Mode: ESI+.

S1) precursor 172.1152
vs [50-100%]:
57.0704 [C4H9+]	116.0528 [C5H10NS+ (C4H8 lost)]
s [20-50%]:
59.9908 [CH2NS+]
w [0-5%]:
172.1144 [C9H18NS+ precursor]
Annotation: Ion C9H18NS+, likely [M+H]+ of C9H17NS; structure open. (p = 0.96). Eluted at 18.1 min.
Chance of each structure for C9H17NS [M+H]+: 1-isothiocyanato-2,4,4-trimethylpentane, CC(CN=C=S)CC(C)(C)C (0.14) | CC(C)CCCCCN=C=S (in silico) (0.07) | 1-isothiocyanatooctane, CCCCCCCCN=C=S (0.05) | other (0.74)

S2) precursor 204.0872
vs [50-100%]:
204.0870 [C9H18NS2+ precursor]	55.0548 [C4H7+]	89.0422 [C4H9S+]
s [20-50%]:
128.1432 [C8H18N+ (CS2 lost)]
m [5-20%]:
72.0812 [C4H10N+]	86.0967 [C5H12N+]	130.0685 [C6H12NS+ (C3H6S lost)]	148.0245 [C5H10NS2+ (C4H8 lost)]	118.0685 [C5H12NS+ (C4H6S lost)]	57.0703 [C4H9+]	88.0216 [C3H6NS+]
w [0-5%]:
116.0520 [C5H10NS+ (C4H8S lost)]	87.0264 [C4H7S+]	162.0403 [C6H12NS2+ (C3H6 lost)]	61.0112	131.9487
Annotation: Composition C9H18NS2+; not identified further. (p = 0.94). Eluted at 18.9 min.

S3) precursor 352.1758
vs [50-100%]:
334.1648 [C19H28NS2+ (H2O lost)]	167.9932 [C7H6NS2+]
s [20-50%]:
352.1756 [C19H30NOS2+ precursor]
m [5-20%]:
69.0695 [C5H9+]	97.1014 [C7H13+]	83.0849 [C6H11+]	111.1168 [C8H15+]	329.3221
w [0-5%]:
55.0541	93.0359	91.0567	71.0852
Annotation: Ion C19H30NOS2+, likely [M+H]+ of C19H29NOS2; structure open. Likely class: Benzothiazoles. (p = 0.94). Eluted at 19.4 min.
Chance of each structure for C19H29NOS2 [M+H]+: 1-(1,3-benzothiazol-2-ylsulfanyl)dodecan-2-ol, CCCCCCCCCCC(O)CSc1nc2ccccc2s1 (0.47) | CCCCCCCCCC(C)(O)CSc1nc2ccccc2s1 (in silico) (0.03) | other (0.50)

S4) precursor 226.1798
vs [50-100%]:
226.1794 [C13H24NO2+ precursor]	173.1321 [C13H17+ (2 H2O + NH3 lost)]	81.0702 [C6H9+]	95.0857 [C7H11+]
s [20-50%]:
209.1531 [C13H21O2+ (NH3 lost)]	107.0856 [C8H11+]	163.1476 [C12H19+ (CH5NO2 lost)]	191.1426 [C13H19O+ (H2O + NH3 lost)]	131.0853 [C10H11+ (C3H13NO2 lost)]	93.0700 [C7H9+]	67.0547 [C5H7+]
m [5-20%]:
149.1321 [C11H17+ (C2H7NO2 lost)]	180.1741 [C12H22N+ (CH2O2 lost)]	121.1011 [C9H13+]	83.0858 [C6H11+]	147.1165 [C11H15+ (C2H9NO2 lost)]	161.9693	109.1012 [C8H13+]	111.0805 [C7H11O+]	97.0650 [C6H9O+]	208.1692 [C13H22NO+ (H2O lost)]	181.1582 [C12H21O+ (CH3NO lost)]	135.1167 [C10H15+ (C3H9NO2 lost)]	97.1012 [C7H13+]	85.0649 [C5H9O+]	91.0543 [C7H7+]	69.0703 [C5H9+]	117.0697 [C9H9+]
Annotation: Composition C13H24NO2+; not identified further. (p = 1.00). Eluted at 19.8 min.

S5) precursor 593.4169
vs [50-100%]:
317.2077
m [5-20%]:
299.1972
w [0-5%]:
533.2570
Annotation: No confident match or formula. Eluted at 20.4 min.

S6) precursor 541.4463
vs [50-100%]:
523.4342 [C32H59O5+ (H2O lost)]	505.4239 [C32H57O4+ (2 H2O lost)]
s [20-50%]:
235.2052 [C16H27O+]	253.2155 [C16H29O2+]	217.1945 [C16H25+]	487.4144 [C32H55O3+ (3 H2O lost)]	135.1165 [C10H15+]
m [5-20%]:
121.1012 [C9H13+]	95.0857 [C7H11+]	271.2263 [C16H31O3+]	81.0702 [C6H9+]	97.1011 [C7H13+]	109.1013 [C8H13+]	83.0859 [C6H11+]	69.0702 [C5H9+]	485.2328	147.1165 [C11H15+]	469.4024 [C32H53O2+ (H8O4 lost)]	111.1169 [C8H15+]	133.1008 [C10H13+]	123.1168 [C9H15+]	161.1320 [C12H17+]	67.0546 [C5H7+]	137.1321 [C10H17+]
w [0-5%]:
165.1267 [C11H17O+]	93.0701 [C7H9+]	119.0854 [C9H11+]	139.1113 [C9H15O+]
Annotation: Composition C32H61O6+; not identified further. (p = 0.94). Eluted at 19.0 min.

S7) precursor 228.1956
vs [50-100%]:
175.1478 [C13H19+ (2 H2O + NH3 lost)]	95.0858 [C7H11+]	109.1012 [C8H13+]	193.1583 [C13H21O+ (H2O + NH3 lost)]
s [20-50%]:
83.0859 [C6H11+]	97.1013 [C7H13+]	228.1959 [C13H26NO2+ precursor]	81.0703 [C6H9+]	211.1688 [C13H23O2+ (NH3 lost)]	133.1010 [C10H13+ (C3H13NO2 lost)]	69.0704 [C5H9+]
m [5-20%]:
151.1478 [C11H19+ (C2H7NO2 lost)]	111.0805 [C7H11O+]	67.0547 [C5H7+]	119.0855 [C9H11+]	147.1166 [C11H15+ (C2H11NO2 lost)]	137.0958	97.0650 [C6H9O+]	123.1168 [C9H15+]	111.1167 [C8H15+]	93.0701 [C7H9+]	129.0909 [C7H13O2+ (C6H13N lost)]	71.0496 [C4H7O+]	121.1011 [C9H13+]	55.0548 [C4H7+]	85.0651 [C5H9O+]	135.1164 [C10H15+ (C3H11NO2 lost)]	151.1114 [C10H15O+ (C3H11NO lost)]
Annotation: Composition C13H26NO2+; not identified further. Likely class: Fatty Acyls. (p = 1.00). Eluted at 19.8 min.

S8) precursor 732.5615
vs [50-100%]:
570.5079 [C34H68NO5+]	60.0450 [C2H6NO+]
s [20-50%]:
552.4979 [C34H66NO4+]	262.2520 [C18H32N+]	280.2623 [C18H34NO+]
m [5-20%]:
298.2730 [C18H36NO2+]	534.4866 [C34H64NO3+]	272.2579 [C16H34NO2+]	95.0857 [C7H11+]	263.2359 [C18H31O+]	81.0701 [C6H9+]	121.1010 [C9H13+]	109.1011 [C8H13+]	133.1006 [C10H13+]	245.2259 [C18H29+]	107.0855 [C8H11+]
w [0-5%]:
135.1165 [C10H15+]	93.0701 [C7H9+]	147.1163 [C11H15+]	57.0704 [C4H9+]	69.0704	83.0857	97.1018	90.0553	67.0546	71.0860	161.1318	119.0856
Annotation: Ion C40H78NO10+, likely [M+H]+ of C40H77NO10; structure open. Likely class: Sphingolipids. (p = 0.97). Eluted at 19.8 min.

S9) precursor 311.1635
vs [50-100%]:
311.1633 [C20H23O3+ precursor]
s [20-50%]:
161.0957 [C11H13O+ from *C(=O)c1ccc(C(C)(C)C)cc1]	135.0438 [C8H7O2+ methylenedioxybenzyl or methoxybenzoyl]
m [5-20%]:
177.0543 [C10H9O3+ from *C(=O)CC(=O)c1ccc(OC)cc1]
w [0-5%]:
255.1007 [C16H15O3+ from *c1ccc(C(=O)CC(=O)c2ccc(OC)cc2)cc1]	203.1061 [C13H15O2+ from *C(=O)CC(=O)c1ccc(C(C)(C)C)cc1]	57.0704
Annotation: [M+H]+ of Avobenzone (C20H22O3); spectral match. COc1ccc(C(=O)CC(=O)c2ccc(C(C)(C)C)cc2)cc1. (Phenylpropanoids and polyketides > Linear 1,3-diarylpropanoids). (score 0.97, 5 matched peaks). Eluted at 18.3 min.

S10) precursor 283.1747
vs [50-100%]:
89.0599 [C4H9O2+ from *CCOCCO]	133.0856 [C6H13O3+ from *CCOCCOCCO]
s [20-50%]:
283.1748 [C12H27O7+ precursor]
m [5-20%]:
177.1117 [C8H17O4+ from *CCOCCOCCOCCO]
w [0-5%]:
114.9611	239.1476 [C10H23O6+ (C2H4O lost)]	130.0861	195.1224 [C8H19O5+ from *OCCOCCOCCOCCO]	107.0704	171.0242	95.0858	57.0704	259.8948
Annotation: [M+H]+, C12H26O7, OCCOCCOCCOCCOCCOCCO, Hexaethylene glycol [level 2]. Class: Organic oxygen compounds > Organooxygen compounds. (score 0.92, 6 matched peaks). Eluted at 17.5 min.

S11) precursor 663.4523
vs [50-100%]:
495.2646 [C30H40O4P+]	663.4512 [C42H64O4P+ precursor]
s [20-50%]:
607.3897 [C38H56O4P+ (C4H8 lost)]	551.3275 [C34H48O4P+]	439.2023 [C26H32O4P+]
w [0-5%]:
383.1410 [C22H24O4P+]	57.0704	81.0703
Annotation: Putatively Tris(2,4-di-tert-butylphenyl)phosphate (C42H63O4P, [M+H]+): CC(C)(C)c1ccc(OP(=O)(Oc2ccc(C(C)(C)C)cc2C(C)(C)C)Oc2ccc(C(C)(C)C)cc2C(C)(C)C)c(C(C)(C)C)c1. Belongs to Organic phosphoric acids and derivatives. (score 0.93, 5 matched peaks). Eluted at 18.1 min.

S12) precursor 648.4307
vs [50-100%]:
648.4292 [C33H62NO11+ precursor]	73.0288 [C3H5O2+]
s [20-50%]:
57.0704 [C4H9+]	89.0599 [C4H9O2+]	277.2152 [C18H29O2+]
m [5-20%]:
233.1895 [C16H25O+]	133.0855 [C6H13O3+]	121.0648 [C8H9O+]	165.0910 [C10H13O2+]	87.0442 [C4H7O2+]	603.4041	205.1070 [C9H17O5+]
w [0-5%]:
147.0809 [C10H11O+]	491.2812	577.8891	631.4058 [C33H59O11+ (NH3 lost)]	95.0856	167.1071	257.7567	138.1201	321.2411	583.1033
Annotation: Ion C33H62NO11+, likely [M+NH4]+ of C33H58O11; structure open. Likely class: Benzene and substituted derivatives. (p = 0.93). Eluted at 16.8 min.
Chance of each structure for C33H58O11 [M+NH4]+: CC(C)(C)CC(C)(C)c1ccc(OCCOCCOCCOCCOCCOCCOCCOCCOCCOC=O)cc1 (in silico) (0.16) | other (0.84)

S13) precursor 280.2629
vs [50-100%]:
280.2626 [C18H34NO+ precursor]	263.2362 [C18H31O+ (NH3 lost)]
s [20-50%]:
245.2258 [C18H29+ (H2O + NH3 lost)]	95.0857 [C7H11+]	81.0702 [C6H9+]	109.1012 [C8H13+]
m [5-20%]:
83.0859 [C6H11+]	123.1168 [C9H15+]	97.1013 [C7H13+]	69.0704 [C5H9+]	135.1166 [C10H15+]	165.1634 [C12H21+]	149.1319 [C11H17+]	114.0912 [C6H12NO+]	133.1011 [C10H13+]	121.1011 [C9H13+]	150.0262	67.0547 [C5H7+]	163.1477 [C12H19+]	179.1788 [C13H23+]	149.0231	137.1323 [C10H17+]	128.1071 [C7H14NO+]	147.1166 [C11H15+]	151.1478 [C11H19+]	100.0757 [C5H10NO+]	161.1316	175.1480
Annotation: Composition C18H34NO+; not identified further. (p = 1.00). Eluted at 17.8 min.

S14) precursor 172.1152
vs [50-100%]:
57.0704 [C4H9+]
s [20-50%]:
116.0528 [C5H10NS+ (C4H8 lost)]	59.9908 [CH2NS+]
w [0-5%]:
172.1148 [C9H18NS+ precursor]
Annotation: Ion C9H18NS+, likely [M+H]+ of C9H17NS; structure open. (p = 0.96). Eluted at 19.5 min.
Chance of each structure for C9H17NS [M+H]+: 1-isothiocyanato-2,4,4-trimethylpentane, CC(CN=C=S)CC(C)(C)C (0.14) | CC(C)CCCCCN=C=S (in silico) (0.07) | 1-isothiocyanatooctane, CCCCCCCCN=C=S (0.05) | other (0.74)

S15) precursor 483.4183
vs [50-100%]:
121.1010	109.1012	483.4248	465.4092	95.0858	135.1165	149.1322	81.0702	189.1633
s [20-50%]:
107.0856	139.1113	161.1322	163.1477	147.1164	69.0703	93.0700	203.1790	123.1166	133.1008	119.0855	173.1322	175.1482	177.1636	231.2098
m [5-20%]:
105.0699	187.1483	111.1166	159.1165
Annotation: No annotation. Eluted at 20.5 min.

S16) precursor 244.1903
vs [50-100%]:
181.1582 [C12H21O+ (CH5NO2 lost)]	163.1477 [C12H19+ (CH7NO3 lost)]
s [20-50%]:
83.0859 [C6H11+]	81.0702 [C6H9+]	97.1014 [C7H13+]	244.1902 [C13H26NO3+ precursor]	121.1010 [C9H13+]
m [5-20%]:
95.0857 [C7H11+]	107.0856 [C8H11+]	198.1844 [C12H24NO+ (CH2O2 lost)]	67.0547 [C5H7+]	111.0803 [C7H11O+]	226.1794 [C13H24NO2+ (H2O lost)]	69.0704 [C5H9+]	209.1530 [C13H21O2+ (H2O + NH3 lost)]	97.0651 [C6H9O+]	93.0701 [C7H9+]	227.1639 [C13H23O3+ (NH3 lost)]	111.1172	71.0859 [C5H11+]	99.0804	57.0703 [C4H9+]	85.0651 [C5H9O+]	55.0547 [C4H7+]	125.0961 [C8H13O+]	173.1321 [C13H17+ (H9NO3 lost)]	123.1166 [C9H15+]
w [0-5%]:
109.1011 [C8H13+]
Annotation: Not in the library, but it fragments like Brassylic acid (O=C(O)CCCCCCCCCCCC(=O)O) offset by -0.9840 = +HN -O. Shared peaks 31, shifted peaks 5. Likely C13H25NO3, observed as [M+H]+. Likely change: O replaced by NH (such as acid to amide). The scaffold is a hypothesis. Eluted at 19.8 min.

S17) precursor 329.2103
vs [50-100%]:
187.1113 [C13H15O+]	329.2109 [C21H29O3+ precursor]
s [20-50%]:
269.1892 [C19H25O+ (C2H4O2 lost)]
m [5-20%]:
227.1423 [C16H19O+]
w [0-5%]:
199.1114	213.1263	227.1790	264.8734
Annotation: Composition C21H29O3+; not identified further. Likely class: Prenol lipids. (p = 1.00). Eluted at 17.0 min.

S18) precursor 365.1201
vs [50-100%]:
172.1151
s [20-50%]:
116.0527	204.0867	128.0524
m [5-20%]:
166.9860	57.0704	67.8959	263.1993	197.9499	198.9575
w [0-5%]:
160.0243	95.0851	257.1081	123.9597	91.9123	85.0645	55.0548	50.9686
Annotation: Unassigned. Eluted at 18.2 min.

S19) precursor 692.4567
vs [50-100%]:
692.4554 [C35H66NO12+ precursor]	73.0288 [C3H5O2+]
s [20-50%]:
57.0704 [C4H9+]
m [5-20%]:
277.2151 [C18H29O2+]	89.0599 [C4H9O2+]	233.1893 [C16H25O+]	133.0857 [C6H13O3+]	121.0647 [C8H9O+]	165.0907 [C10H13O2+]	87.0442 [C4H7O2+]	205.1064 [C9H17O5+]
w [0-5%]:
147.0799 [C10H11O+]	117.0544 [C5H9O3+]	177.1120 [C8H17O4+]	647.4321	209.1169	149.0958	131.0701	321.2411	259.2050
Annotation: Ion C35H66NO12+, likely [M+NH4]+ of C35H62O12; structure open. Likely class: Benzene and substituted derivatives. (p = 0.92). Eluted at 16.7 min.
Chance of each structure for C35H62O12 [M+NH4]+: CC(C)(C)CC(C)(C)c1ccc(OCCOCCOCCOCCOCCOCCOCCOCCOCCOCCOC=O)cc1 (in silico) (0.15) | other (0.85)

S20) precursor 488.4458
vs [50-100%]:
488.4453 [C32H58NO2+ precursor]	121.0647 [C8H9O+]	138.0910 [C8H12NO+]
m [5-20%]:
457.3671
w [0-5%]:
71.0861 [C5H11+]	85.1013 [C6H13+]	57.0703 [C4H9+]	233.1900	81.0702
Annotation: Level 2: N-Tetracosanoyltyramine | C32H57NO2 | [M+H]+ | CCCCCCCCCCCCCCCCCCCCCCCC(=O)NCCc1ccc(O)cc1 Chain, branch and double-bond positions are not determined. Class: Phenols. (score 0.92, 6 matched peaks). Eluted at 19.9 min.

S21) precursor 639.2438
vs [50-100%]:
639.2430 [C35H35N4O8+ precursor]
s [20-50%]:
552.2357
m [5-20%]:
579.2227 [C33H31N4O6+ (C2H4O2 lost)]	621.2321 [C35H33N4O7+ (H2O lost)]	535.2324	517.2224	561.2115 [C33H29N4O5+ (C2H6O3 lost)]
w [0-5%]:
506.1943	595.2524 [C34H35N4O6+ (CO2 lost)]	508.2450 [C31H32N4O3+•]	480.2135	551.2261	507.2371	97.0025 [C3HN2O2+]	589.2051	518.2267	580.2311	479.2072	540.2352	562.2166	465.1898 [C27H29O7+]	622.2294	593.2391 [C34H33N4O6+ (CH2O2 lost)]	377.3360	381.7029	64.0801	174.7830
Annotation: Ion C35H35N4O8+, likely [M+H]+ of C35H34N4O8; structure open. Likely class: Tetrapyrroles and derivatives. (p = 0.92). Eluted at 16.9 min.

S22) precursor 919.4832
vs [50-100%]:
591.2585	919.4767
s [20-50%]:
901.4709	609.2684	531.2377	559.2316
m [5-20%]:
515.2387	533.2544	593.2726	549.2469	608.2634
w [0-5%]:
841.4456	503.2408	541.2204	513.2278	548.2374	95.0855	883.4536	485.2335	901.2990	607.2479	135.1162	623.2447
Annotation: No confident match or formula. Eluted at 20.1 min.

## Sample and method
Sample origin: Solanum cladotrichum
Instrument: Q Exactive Plus
Preparation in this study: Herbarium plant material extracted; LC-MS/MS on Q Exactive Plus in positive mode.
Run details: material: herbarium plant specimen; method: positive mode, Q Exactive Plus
Study: RFA Herbarium Solanum samples 2018
